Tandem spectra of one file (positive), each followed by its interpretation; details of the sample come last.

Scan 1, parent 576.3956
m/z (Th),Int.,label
87.0445,15,C4H7O2+
89.0602,100,C4H9O2+
101.0602,4,
103.0758,10,C5H11O2+
131.0704,4,
133.0859,74,C6H13O3+
147.1016,7,C7H15O3+
177.1122,21,C8H17O4+
191.1280,5,C9H19O4+
559.3630,3,
Result: C26H58NO12+; most likely C26H54O12 as [M+NH4]+. No structure assigned. Class: Organooxygen compounds. (p = 0.96). Eluted at 4.3 min.
Possible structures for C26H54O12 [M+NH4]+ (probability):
  COCCOCCOCCOCCOCCOCCOCCOCCOCCOCCOCCOC(C)C 0.21
  CCCOCCOCCOCCOCCOCCOCCOCCOCCOCCOCCOCCOC 0.09
  CCCOCCOCCOCCOCC(COCCOCCOCCOC)OCCOCCOCCOC 0.04
  not listed 0.66

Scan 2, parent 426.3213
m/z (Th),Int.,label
86.0970,23,
87.0443,5,C4H7O2+
91.0549,6,C7H7+
130.0863,76,
159.1162,4,C12H15+
213.1642,5,C16H21+
245.1539,6,
337.2512,6,
355.2629,100,C24H35O2+ (H9NO3 lost)
373.2733,32,C24H37O3+ (2 H2O + NH3 lost)
Result: The ion is C24H44NO5+. Class: Steroids and steroid derivatives. (p = 1.00). Eluted at 4.4 min.

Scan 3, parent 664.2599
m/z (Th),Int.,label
87.0446,23,C4H7O2+
88.0763,5,C4H10NO+
89.0602,11,C4H9O2+
114.0916,10,C6H12NO+
132.1020,100,C6H14NO2+
133.0861,7,C6H13O3+
193.0497,4,C10H9O4+
323.1118,3,
646.2505,3,
664.2585,18,C32H42NO14+ precursor
Result: The ion is best explained as C32H42NO14+. Eluted at 4.4 min.

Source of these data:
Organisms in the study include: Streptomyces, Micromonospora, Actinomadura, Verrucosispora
MS platform: Q Exactive
Preparation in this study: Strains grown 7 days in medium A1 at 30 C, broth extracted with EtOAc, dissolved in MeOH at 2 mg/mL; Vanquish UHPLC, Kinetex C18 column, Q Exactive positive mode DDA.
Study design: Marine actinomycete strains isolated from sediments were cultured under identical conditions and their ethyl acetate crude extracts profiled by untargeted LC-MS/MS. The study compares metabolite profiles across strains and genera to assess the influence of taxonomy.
Medium: medium A1
Material: bacterial culture crude extract
Time: 7 days
Method: Q Exactive, C18, positive mode
Extract: ethyl acetate
Strain: PTE-013
Project: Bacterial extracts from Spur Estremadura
